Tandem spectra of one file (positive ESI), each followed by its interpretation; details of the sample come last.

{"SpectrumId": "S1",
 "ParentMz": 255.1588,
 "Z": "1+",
 "msms": [[69.0697, 33, "C5H9+"], [81.0696, 33, "C6H9+"], [95.0854, 67, "C7H11+"], [97.0646, 86, "C6H9O+"], [99.0438, 61, "C5H7O2+"], [107.0853, 31, "C8H11+"], [109.1010, 62, "C8H13+"], [111.0438, 50, "C6H7O2+"], [121.1008, 52], [123.0800, 100], [137.0958, 60, "C9H13O+"], [139.0749, 34, "C8H11O2+"], [179.1068, 30, "C11H15O2+"], [237.1851, 66]]}
Interpretation: The ion is C14H23O4+. tR 5.3 min. Collision energy 32.

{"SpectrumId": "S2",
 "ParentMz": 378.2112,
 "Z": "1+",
 "msms": [[55.0544, 15, "C4H7+"], [57.0336, 22, "C3H5O+"], [59.0493, 15, "C3H7O+"], [69.0699, 16, "C5H9+"], [71.0491, 22, "C4H7O+"], [85.0647, 21, "C5H9O+"], [97.0647, 42, "C6H9O+"], [99.0440, 39, "C5H7O2+"], [101.0595, 18, "C5H9O2+"], [109.1009, 18, "C8H13+"], [113.0595, 21, "C6H9O2+"], [115.0752, 16, "C6H11O2+"], [123.0799, 18], [378.2118, 100, "C17H32NO8+ precursor"]]}
Interpretation: The ion is C17H32NO8+. tR 5.3 min. Collision energy 32.
Ranked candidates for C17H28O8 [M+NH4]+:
  C(OCC(COCC1CO1)(COCC1CO1)COCC1CO1)C1CO1 0.12
  other 0.88

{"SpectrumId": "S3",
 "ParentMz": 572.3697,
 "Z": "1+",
 "msms": [[60.0808, 11, "C3H10N+"], [71.0729, 3], [86.0962, 32, "C5H12N+"], [104.1067, 76, "C5H14NO+"], [109.1011, 2], [124.9995, 16, "C2H6O4P+"], [184.0728, 100, "C5H15NO4P+"], [554.3585, 8, "C30H53NO6P+"], [572.3703, 90, "C30H55NO7P+ precursor"]]}
Interpretation: Lipid: LPC 22:4 (C30H54NO7P, [M+H]+). The chain is known only by its carbons and double bonds. tR 5.3 min. Collision energy 32.

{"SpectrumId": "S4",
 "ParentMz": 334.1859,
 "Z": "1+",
 "msms": [[69.0698, 30, "C5H9+"], [81.0697, 20, "C6H9+"], [95.0854, 30, "C7H11+"], [97.0646, 100, "C6H9O+"], [99.0440, 33, "C5H7O2+"], [101.0595, 54, "C5H9O2+"], [109.0646, 32, "C7H9O+"], [109.1008, 19, "C8H13+"], [113.0595, 54, "C6H9O2+"], [115.0750, 40, "C6H11O2+"], [123.0799, 24], [131.0701, 23, "C6H11O3+"], [169.0855, 19, "C9H13O3+"], [334.1851, 76, "C15H28NO7+ precursor"]]}
Interpretation: Likely formula C15H24O7 ([M+NH4]+, ion C15H28NO7+). tR 5.3 min. Collision energy 32.

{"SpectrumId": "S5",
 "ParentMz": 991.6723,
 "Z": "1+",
 "msms": [[71.0729, 2], [86.0963, 23, "C5H12N+"], [104.1068, 74, "C5H14NO+"], [124.9995, 11, "C2H6O4P+"], [184.0728, 100, "C5H15NO4P+"], [313.2744, 3], [397.2921, 2], [478.3280, 10], [496.3385, 53], [507.2695, 3], [538.3102, 3], [599.4396, 4], [991.6727, 94, "C48H101N2O14P2+ precursor"]]}
Interpretation: The ion is C48H101N2O14P2+. Class: Glycerophospholipids. tR 5.4 min. Collision energy 32.

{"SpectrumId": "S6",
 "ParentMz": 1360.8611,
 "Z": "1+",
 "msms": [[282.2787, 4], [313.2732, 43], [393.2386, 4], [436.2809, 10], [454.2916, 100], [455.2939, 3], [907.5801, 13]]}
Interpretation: Not annotated. tR 5.4 min. Collision energy 32.

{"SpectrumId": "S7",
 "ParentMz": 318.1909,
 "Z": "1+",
 "msms": [[69.0697, 21, "C5H9+"], [97.0647, 100, "C6H9O+"], [99.0439, 100, "C5H7O2+"], [101.0595, 49, "C5H9O2+"], [109.0644, 22, "C7H9O+"], [111.0800, 21, "C7H11O+"], [113.0594, 36, "C6H9O2+"], [115.0751, 38, "C6H11O2+"], [123.0802, 32], [137.0961, 21, "C9H13O+"], [157.0857, 47, "C8H13O3+"], [283.1528, 20, "C15H23O5+"], [301.1648, 45, "C15H25O6+"], [318.1904, 66, "C15H28NO6+ precursor"]]}
Interpretation: The ion is C15H28NO6+. tR 5.4 min. Collision energy 32.

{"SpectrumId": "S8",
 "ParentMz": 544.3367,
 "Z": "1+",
 "msms": [[55.0543, 2], [60.0808, 6], [69.0698, 5], [81.0698, 3, "C6H9+"], [83.0854, 3, "C6H11+"], [86.0963, 18, "C5H12N+"], [95.0852, 4, "C7H11+"], [104.1068, 79, "C5H14NO+"], [109.1010, 3, "C8H13+"], [146.9814, 14, "C2H5NaO4P+"], [184.0728, 10], [339.2901, 5, "C21H39O3+"], [485.2624, 55, "C23H43NaO7P+"], [544.3360, 100, "C26H52NNaO7P+ precursor"]]}
Interpretation: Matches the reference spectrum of LPC 18:1: C26H52NO7P, ion [M+Na]+. tR 5.4 min. Collision energy 32.

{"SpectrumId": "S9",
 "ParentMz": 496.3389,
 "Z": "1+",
 "msms": [[57.0698, 2], [60.0809, 8, "C3H10N+"], [86.0963, 26, "C5H12N+"], [104.1068, 79, "C5H14NO+"], [124.9995, 12, "C2H6O4P+"], [184.0729, 92, "C5H15NO4P+"], [213.0704, 3], [300.9930, 2], [313.2734, 2], [478.3280, 10, "C24H49NO6P+"], [496.3387, 100, "C24H51NO7P+ precursor"]]}
Interpretation: Fragments are those of a lysophosphatidylcholine. Mass fits LPC 16:0, C24H50NO7P, as [M+H]+. tR 5.4 min. Collision energy 32.

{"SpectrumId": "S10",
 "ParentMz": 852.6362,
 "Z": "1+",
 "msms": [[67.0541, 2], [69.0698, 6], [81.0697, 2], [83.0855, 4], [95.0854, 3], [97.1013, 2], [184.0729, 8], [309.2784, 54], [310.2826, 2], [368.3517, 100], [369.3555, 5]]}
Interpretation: Unassigned. tR 5.4 min. Collision energy 32.

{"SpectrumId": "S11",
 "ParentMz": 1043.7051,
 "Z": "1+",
 "msms": [[86.0963, 26, "C5H12N+"], [104.1068, 76, "C5H14NO+"], [115.9620, 3], [124.9995, 13, "C2H6O4P+"], [184.0728, 100, "C5H15NO4P+"], [504.3437, 10], [522.3542, 52], [625.4562, 4], [1043.7036, 90, "C52H105N2O14P2+ precursor"]]}
Interpretation: The ion is C52H105N2O14P2+. tR 5.4 min. Collision energy 32.

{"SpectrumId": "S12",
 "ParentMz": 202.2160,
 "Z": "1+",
 "msms": [[86.0963, 3], [100.1118, 6, "C6H14N+"], [142.1587, 75, "C9H20N+"], [146.1540, 2], [167.1062, 2], [184.2055, 4, "C12H26N+"], [202.2159, 100, "C12H28NO+ precursor"]]}
Interpretation: Likely formula C12H27NO ([M+H]+, ion C12H28NO+). tR 5.4 min. Collision energy 32.
Ranked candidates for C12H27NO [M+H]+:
  4-(dibutylamino)butan-2-ol, CCCCN(CCCC)CCC(C)O (in silico) 0.16
  other 0.84

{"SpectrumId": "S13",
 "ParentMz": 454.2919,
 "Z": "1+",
 "msms": [[57.0700, 12, "C4H9+"], [58.0731, 4], [62.0601, 30, "C2H8NO+"], [63.0632, 4], [71.0855, 12, "C5H11+"], [85.1009, 5, "C6H13+"], [282.2787, 4, "C18H36NO+"], [284.2865, 6], [301.0027, 4], [313.2735, 35, "C19H37O3+"], [314.2774, 21], [315.2796, 100], [395.2455, 12], [438.2875, 40]]}
Interpretation: LPE 16:0, C21H44NO7P, [M+H]+; lysophosphatidylethanolamine by its class-specific fragments. tR 5.4 min. Collision energy 32.

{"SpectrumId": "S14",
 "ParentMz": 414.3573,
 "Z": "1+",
 "msms": [[69.0699, 6, "C5H9+"], [71.0490, 4], [83.0856, 4, "C6H11+"], [85.0282, 12, "C4H5O2+"], [95.0852, 5, "C7H11+"], [99.0438, 100, "C5H7O2+"], [109.1009, 8, "C8H13+"], [123.1166, 6], [301.0052, 4], [322.3098, 12, "C21H40NO+"], [368.3157, 11, "C22H42NO3+"], [379.3229, 5], [397.3330, 6, "C24H45O4+"], [414.3568, 90, "C24H48NO4+ precursor"]]}
Interpretation: The ion is C24H48NO4+. tR 5.4 min. Collision energy 32.

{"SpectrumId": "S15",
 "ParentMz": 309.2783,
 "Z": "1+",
 "msms": [[55.0543, 8, "C4H7+"], [57.0699, 2, "C4H9+"], [67.0541, 3, "C5H7+"], [69.0697, 11, "C5H9+"], [73.0283, 1, "C3H5O2+"], [81.0697, 4, "C6H9+"], [83.0853, 6, "C6H11+"], [93.0697, 2, "C7H9+"], [95.0853, 4, "C7H11+"], [97.1010, 3, "C7H13+"], [99.0438, 2, "C5H7O2+"], [109.1009, 3, "C8H13+"], [121.1008, 1], [309.2781, 100, "C20H37O2+ precursor"]]}
Interpretation: The ion is C20H37O2+. tR 5.4 min. Collision energy 32.

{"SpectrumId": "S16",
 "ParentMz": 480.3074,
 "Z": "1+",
 "msms": [[55.0543, 4, "C4H7+"], [57.0335, 3], [57.0700, 3], [67.0541, 3], [69.0697, 9, "C5H9+"], [81.0697, 6, "C6H9+"], [83.0852, 7, "C6H11+"], [95.0853, 6, "C7H11+"], [97.1010, 4], [109.1008, 4], [121.1007, 3], [339.2887, 100, "C21H39O3+"], [340.2917, 4], [480.3086, 4, "C23H47NO7P+ precursor"]]}
Interpretation: [M+H]+ of LPE 18:1, C23H46NO7P (rule-based lipid annotation). The chain is known only by its carbons and double bonds. tR 5.4 min. Collision energy 32.

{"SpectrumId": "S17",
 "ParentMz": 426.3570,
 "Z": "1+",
 "msms": [[60.0808, 10, "C3H10N+"], [69.0697, 4, "C5H9+"], [81.0698, 3], [83.0854, 2], [85.0283, 83, "C4H5O2+"], [95.0490, 6, "C6H7O+"], [95.0856, 3], [109.1010, 6, "C8H13+"], [121.1009, 2], [123.0803, 2], [123.1165, 2], [144.1020, 2], [409.3667, 2], [426.3570, 100, "C25H48NO4+ precursor"]]}
Interpretation: The ion is C25H48NO4+. Class: Fatty Acyls. tR 5.4 min. Collision energy 32.

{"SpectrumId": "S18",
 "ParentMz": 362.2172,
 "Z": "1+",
 "msms": [[57.0335, 19, "C3H5O+"], [69.0697, 26, "C5H9+"], [71.0491, 24, "C4H7O+"], [91.0540, 20, "C7H7+"], [95.0856, 22, "C7H11+"], [97.0647, 86, "C6H9O+"], [99.0439, 100, "C5H7O2+"], [101.0596, 41, "C5H9O2+"], [111.0803, 37, "C7H11O+"], [113.0595, 49, "C6H9O2+"], [115.0749, 28, "C6H11O2+"], [123.0801, 34], [157.0861, 30, "C8H13O3+"], [362.2187, 67, "C17H32NO7+ precursor"]]}
Interpretation: The ion is C17H32NO7+. tR 5.5 min. Collision energy 32.

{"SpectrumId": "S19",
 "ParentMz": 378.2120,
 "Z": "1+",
 "msms": [[55.0543, 20, "C4H7+"], [57.0336, 24, "C3H5O+"], [71.0491, 20, "C4H7O+"], [72.0806, 19], [85.0647, 19, "C5H9O+"], [95.0853, 18, "C7H11+"], [97.0647, 39, "C6H9O+"], [99.0438, 38, "C5H7O2+"], [101.0596, 17, "C5H9O2+"], [113.0595, 22, "C6H9O2+"], [115.0752, 18, "C6H11O2+"], [123.0801, 16], [301.0009, 14], [378.2119, 100, "C17H32NO8+ precursor"]]}
Interpretation: The ion is C17H32NO8+. tR 5.5 min. Collision energy 32.

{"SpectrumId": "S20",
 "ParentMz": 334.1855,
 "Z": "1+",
 "msms": [[69.0697, 22, "C5H9+"], [81.0698, 17, "C6H9+"], [95.0854, 31, "C7H11+"], [97.0647, 100, "C6H9O+"], [99.0439, 33, "C5H7O2+"], [101.0596, 54, "C5H9O2+"], [109.0646, 27, "C7H9O+"], [111.0805, 19, "C7H11O+"], [113.0594, 53, "C6H9O2+"], [115.0751, 33, "C6H11O2+"], [123.0801, 29], [131.0698, 23, "C6H11O3+"], [169.0852, 25, "C9H13O3+"], [334.1856, 73, "C15H28NO7+ precursor"]]}
Interpretation: The ion is C15H28NO7+. tR 5.5 min. Collision energy 32.

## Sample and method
Organism: Mus musculus
Mass spectrometer: Thermo Q Exactive HF hybrid Orbitrap
Sample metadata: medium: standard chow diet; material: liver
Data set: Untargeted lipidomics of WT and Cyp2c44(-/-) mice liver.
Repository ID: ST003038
